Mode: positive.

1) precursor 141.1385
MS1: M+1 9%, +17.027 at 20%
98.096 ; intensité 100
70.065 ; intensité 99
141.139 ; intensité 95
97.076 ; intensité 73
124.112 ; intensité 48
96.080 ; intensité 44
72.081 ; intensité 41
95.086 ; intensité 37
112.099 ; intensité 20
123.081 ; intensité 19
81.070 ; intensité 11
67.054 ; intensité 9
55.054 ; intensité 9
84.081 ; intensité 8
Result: Composition C8H17N2+; not identified further. (p = 1.00). Retention time: 1045 s. Collision energy 40.
Peak assignments: m/z 55.054 C4H7+ (C4H10N2 lost) | m/z 67.054 C5H7+ (C3H10N2 lost) | m/z 70.065 C4H8N+ (C4H9N lost) | m/z 72.081 C4H10N+ (C4H7N lost) | m/z 81.070 C6H9+ (C2H8N2 lost) | m/z 84.081 C5H10N+ (C3H7N lost) | m/z 95.086 C7H11+ (CH6N2 lost) | m/z 96.080 C6H10N+ (C2H7N lost) | m/z 97.076 C5H9N2+ (C3H8 lost) | m/z 98.096 C6H12N+ (C2H5N lost) | m/z 124.112 C8H14N+ (NH3 lost) | m/z 141.139 C8H17N2+ precursor

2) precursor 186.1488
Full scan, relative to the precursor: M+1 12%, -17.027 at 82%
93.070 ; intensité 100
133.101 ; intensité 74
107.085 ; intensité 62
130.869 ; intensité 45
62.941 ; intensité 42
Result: Composition C10H20NO2+; not identified further. (p = 0.99). Retention time: 1045 s. Collision energy 40.
Peak assignments: m/z 93.070 C7H9+ (C3H11NO2 lost) | m/z 107.085 C8H11+ (C2H9NO2 lost) | m/z 133.101 C10H13+ (2 H2O + NH3 lost)

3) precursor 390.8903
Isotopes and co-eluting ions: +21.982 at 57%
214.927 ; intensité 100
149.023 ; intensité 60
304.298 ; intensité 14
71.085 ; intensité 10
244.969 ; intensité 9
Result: Not annotated. Retention time: 1043 s. Collision energy 40.

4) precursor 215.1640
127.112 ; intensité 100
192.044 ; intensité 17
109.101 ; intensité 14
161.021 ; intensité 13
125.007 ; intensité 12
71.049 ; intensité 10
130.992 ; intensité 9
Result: Composition C12H23O3+; not identified further. (p = 0.96). Retention time: 1044 s. Collision energy 40.
Peak assignments: m/z 71.049 C4H7O+ | m/z 109.101 C8H13+ | m/z 127.112 C8H15O+ (C4H8O2 lost)

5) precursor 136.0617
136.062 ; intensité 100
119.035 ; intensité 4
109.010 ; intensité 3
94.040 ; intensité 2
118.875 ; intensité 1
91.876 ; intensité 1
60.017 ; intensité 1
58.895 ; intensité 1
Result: Composition C5H6N5+; not identified further. Likely class: Imidazopyrimidines. (p = 1.00). Retention time: 1046 s. Collision energy 40.
Peak assignments: m/z 94.040 C4H4N3+ (CH2N2 lost) | m/z 119.035 C5H3N4+ (NH3 lost) | m/z 136.062 C5H6N5+ precursor

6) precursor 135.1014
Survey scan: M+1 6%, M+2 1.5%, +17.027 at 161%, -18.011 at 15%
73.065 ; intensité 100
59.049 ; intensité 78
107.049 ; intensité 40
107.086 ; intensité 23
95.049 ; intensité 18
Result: Composition C6H15O3+; not identified further. (p = 1.00). Retention time: 1045 s. Collision energy 40.
Peak assignments: m/z 59.049 C3H7O+ (C3H8O2 lost) | m/z 73.065 C4H9O+ (C2H6O2 lost)
Structure candidates for C6H14O3 [M+H]+, most likely first: Diglyme, COCCOCCOC: 0.30 | 1,2,6-Hexanetriol, OCCCCC(O)CO: 0.21 | 1-(1-methoxypropoxy)ethanol, CCC(OC)OC(C)O: 0.08 | not listed: 0.41

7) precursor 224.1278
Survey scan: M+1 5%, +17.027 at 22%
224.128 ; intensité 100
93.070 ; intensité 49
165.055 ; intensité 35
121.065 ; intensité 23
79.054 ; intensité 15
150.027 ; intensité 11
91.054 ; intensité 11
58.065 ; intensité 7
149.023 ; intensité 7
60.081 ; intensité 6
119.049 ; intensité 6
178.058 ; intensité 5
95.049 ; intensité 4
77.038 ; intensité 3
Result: Composition C12H18NO3+; not identified further. (p = 1.00). Retention time: 1047 s. Collision energy 40.
Peak assignments: m/z 58.065 C3H8N+ | m/z 60.081 C3H10N+ | m/z 77.038 C6H5+ | m/z 79.054 C6H7+ | m/z 91.054 C7H7+ | m/z 93.070 C7H9+ | m/z 95.049 C6H7O+ | m/z 119.049 C8H7O+ | m/z 121.065 C8H9O+ | m/z 165.055 C9H9O3+ (C3H9N lost) | m/z 224.128 C12H18NO3+ precursor
Structure candidates for C12H18NO3 [M]+, most likely first: tyrosine betaine, C[N+](C)(C)C(Cc1ccc(O)cc1)C(=O)O: 0.10 | C[N+](C)(C)CC(OC(=O)O)c1ccccc1 (in silico): 0.05 | not listed: 0.85

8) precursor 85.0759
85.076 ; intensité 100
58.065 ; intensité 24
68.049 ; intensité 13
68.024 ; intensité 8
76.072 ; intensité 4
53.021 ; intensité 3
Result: Ion C4H9N2+, likely [M+H]+ of C4H8N2; structure open. (p = 0.96). Retention time: 1048 s. Collision energy 40.
Peak assignments: m/z 58.065 C3H8N+ (HCN lost) | m/z 68.049 C4H6N+ (NH3 lost) | m/z 85.076 C4H9N2+ precursor

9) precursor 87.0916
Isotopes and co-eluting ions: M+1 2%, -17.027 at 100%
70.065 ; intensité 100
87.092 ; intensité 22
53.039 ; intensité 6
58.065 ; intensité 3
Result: Composition C4H11N2+; not identified further. This ion alone may not settle the call. (p = 0.96). Retention time: 1043 s. Collision energy 40.
Peak assignments: m/z 70.065 C4H8N+ (NH3 lost) | m/z 87.092 C4H11N2+ precursor

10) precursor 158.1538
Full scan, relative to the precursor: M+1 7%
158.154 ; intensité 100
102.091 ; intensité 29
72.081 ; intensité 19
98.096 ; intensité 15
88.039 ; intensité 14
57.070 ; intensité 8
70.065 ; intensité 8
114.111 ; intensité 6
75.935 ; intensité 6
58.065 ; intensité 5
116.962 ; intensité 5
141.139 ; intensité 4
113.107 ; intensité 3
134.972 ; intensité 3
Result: Composition C9H20NO+; not identified further. (p = 0.98). Retention time: 1044 s. Collision energy 40.
Peak assignments: m/z 57.070 C4H9+ | m/z 58.065 C3H8N+ | m/z 70.065 C4H8N+ (C5H12O lost) | m/z 72.081 C4H10N+ (C5H10O lost) | m/z 98.096 C6H12N+ (C3H8O lost) | m/z 102.091 C5H12NO+ (C4H8 lost) | m/z 158.154 C9H20NO+ precursor

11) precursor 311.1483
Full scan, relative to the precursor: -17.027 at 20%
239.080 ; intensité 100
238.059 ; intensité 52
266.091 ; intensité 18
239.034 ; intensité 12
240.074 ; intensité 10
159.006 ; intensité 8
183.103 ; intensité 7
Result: Not annotated. Retention time: 1043 s. Collision energy 40.

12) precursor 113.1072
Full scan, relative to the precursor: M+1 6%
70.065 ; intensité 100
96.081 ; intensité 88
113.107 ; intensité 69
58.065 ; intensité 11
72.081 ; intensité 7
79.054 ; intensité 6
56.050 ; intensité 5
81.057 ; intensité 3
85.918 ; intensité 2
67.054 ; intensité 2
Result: Composition C6H13N2+; not identified further. (p = 1.00). Retention time: 1046 s. Collision energy 40.
Peak assignments: m/z 56.050 C3H6N+ (C3H7N lost) | m/z 58.065 C3H8N+ (C3H5N lost) | m/z 70.065 C4H8N+ (C2H5N lost) | m/z 72.081 C4H10N+ (C2H3N lost) | m/z 96.081 C6H10N+ (NH3 lost) | m/z 113.107 C6H13N2+ precursor

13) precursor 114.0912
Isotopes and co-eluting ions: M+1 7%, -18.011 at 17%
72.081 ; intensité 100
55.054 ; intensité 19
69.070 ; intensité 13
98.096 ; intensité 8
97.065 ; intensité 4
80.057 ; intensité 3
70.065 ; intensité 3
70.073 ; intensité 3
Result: Composition C6H12NO+; not identified further. (p = 0.99). Retention time: 1048 s. Collision energy 40.
Peak assignments: m/z 55.054 C4H7+ (C2H5NO lost) | m/z 69.070 C5H9+ (CH3NO lost) | m/z 72.081 C4H10N+ (C2H2O lost)

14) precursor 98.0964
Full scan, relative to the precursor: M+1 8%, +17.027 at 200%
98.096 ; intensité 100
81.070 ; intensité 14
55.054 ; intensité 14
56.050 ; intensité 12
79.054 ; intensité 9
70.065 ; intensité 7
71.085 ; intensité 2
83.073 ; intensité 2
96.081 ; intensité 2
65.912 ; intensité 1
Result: Composition C6H12N+; not identified further. (p = 1.00). Retention time: 1043 s. Collision energy 40.
Peak assignments: m/z 55.054 C4H7+ (C2H5N lost) | m/z 56.050 C3H6N+ (C3H6 lost) | m/z 70.065 C4H8N+ (C2H4 lost) | m/z 71.085 C5H11+ (HCN lost) | m/z 81.070 C6H9+ (NH3 lost) | m/z 98.096 C6H12N+ precursor

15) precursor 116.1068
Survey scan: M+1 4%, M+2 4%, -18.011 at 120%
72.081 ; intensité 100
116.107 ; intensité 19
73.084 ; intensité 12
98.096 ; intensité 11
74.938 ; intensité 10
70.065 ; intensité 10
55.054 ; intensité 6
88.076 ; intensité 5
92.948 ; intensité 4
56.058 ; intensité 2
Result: Composition C6H14NO+; not identified further. (p = 1.00). Retention time: 1046 s. Collision energy 40.
Peak assignments: m/z 55.054 C4H7+ (C2H7NO lost) | m/z 70.065 C4H8N+ (C2H6O lost) | m/z 72.081 C4H10N+ (C2H4O lost) | m/z 88.076 C4H10NO+ (C2H4 lost) | m/z 98.096 C6H12N+ (H2O lost) | m/z 116.107 C6H14NO+ precursor

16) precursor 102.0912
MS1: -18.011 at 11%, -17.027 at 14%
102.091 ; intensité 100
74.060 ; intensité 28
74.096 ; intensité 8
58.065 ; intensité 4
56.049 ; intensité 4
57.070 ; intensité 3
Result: Composition C5H12NO+; not identified further. Likely class: Carboxylic acids and derivatives. (p = 1.00). Retention time: 1045 s. Collision energy 40.
Peak assignments: m/z 56.049 C3H6N+ (C2H6O lost) | m/z 57.070 C4H9+ (CH3NO lost) | m/z 58.065 C3H8N+ (C2H4O lost) | m/z 74.060 C3H8NO+ (C2H4 lost) | m/z 74.096 C4H12N+ (CO lost) | m/z 102.091 C5H12NO+ precursor

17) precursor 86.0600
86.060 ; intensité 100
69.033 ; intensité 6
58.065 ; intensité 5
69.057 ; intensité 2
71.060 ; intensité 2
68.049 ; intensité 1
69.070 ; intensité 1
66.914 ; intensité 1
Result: Composition C4H8NO+; not identified further. (p = 1.00). Retention time: 1043 s. Collision energy 40.
Peak assignments: m/z 58.065 C3H8N+ (CO lost) | m/z 68.049 C4H6N+ (H2O lost) | m/z 69.033 C4H5O+ (NH3 lost) | m/z 86.060 C4H8NO+ precursor

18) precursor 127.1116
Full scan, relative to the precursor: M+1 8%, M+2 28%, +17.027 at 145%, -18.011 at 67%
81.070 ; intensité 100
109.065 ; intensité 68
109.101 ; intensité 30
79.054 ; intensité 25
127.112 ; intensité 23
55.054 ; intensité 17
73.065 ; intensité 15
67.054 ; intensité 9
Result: Ion C8H15O+, likely [M+H]+ of C8H14O; structure open. (p = 0.92). Retention time: 1047 s. Collision energy 40.
Peak assignments: m/z 55.054 C4H7+ (C4H8O lost) | m/z 67.054 C5H7+ (C3H8O lost) | m/z 73.065 C4H9O+ (C4H6 lost) | m/z 79.054 C6H7+ (C2H8O lost) | m/z 81.070 C6H9+ (C2H6O lost) | m/z 109.101 C8H13+ (H2O lost) | m/z 127.112 C8H15O+ precursor

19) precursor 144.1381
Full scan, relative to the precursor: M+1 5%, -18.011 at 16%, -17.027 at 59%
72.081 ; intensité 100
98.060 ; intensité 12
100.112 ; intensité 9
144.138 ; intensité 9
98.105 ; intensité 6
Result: Composition C8H18NO+; not identified further. (p = 1.00). Retention time: 1046 s. Collision energy 40.
Peak assignments: m/z 72.081 C4H10N+ (C4H8O lost) | m/z 100.112 C6H14N+ (C2H4O lost) | m/z 144.138 C8H18NO+ precursor

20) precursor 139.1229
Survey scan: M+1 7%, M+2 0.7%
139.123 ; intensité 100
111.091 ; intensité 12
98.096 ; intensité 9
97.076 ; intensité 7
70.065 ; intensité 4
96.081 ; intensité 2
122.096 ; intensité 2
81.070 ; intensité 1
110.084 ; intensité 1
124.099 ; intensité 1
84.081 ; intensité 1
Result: Composition C8H15N2+; not identified further. (p = 0.98). Retention time: 1043 s. Collision energy 40.
Peak assignments: m/z 70.065 C4H8N+ (C4H7N lost) | m/z 81.070 C6H9+ (C2H6N2 lost) | m/z 84.081 C5H10N+ (C3H5N lost) | m/z 96.081 C6H10N+ (C2H5N lost) | m/z 97.076 C5H9N2+ (C3H6 lost) | m/z 98.096 C6H12N+ (C2H3N lost) | m/z 111.091 C6H11N2+ (C2H4 lost) | m/z 122.096 C8H12N+ (NH3 lost) | m/z 139.123 C8H15N2+ precursor

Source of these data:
MS platform: Thermo Q Exactive HF-X Orbitrap
Run type: pooled QC
Method: data-dependent MS/MS, positive mode
Sample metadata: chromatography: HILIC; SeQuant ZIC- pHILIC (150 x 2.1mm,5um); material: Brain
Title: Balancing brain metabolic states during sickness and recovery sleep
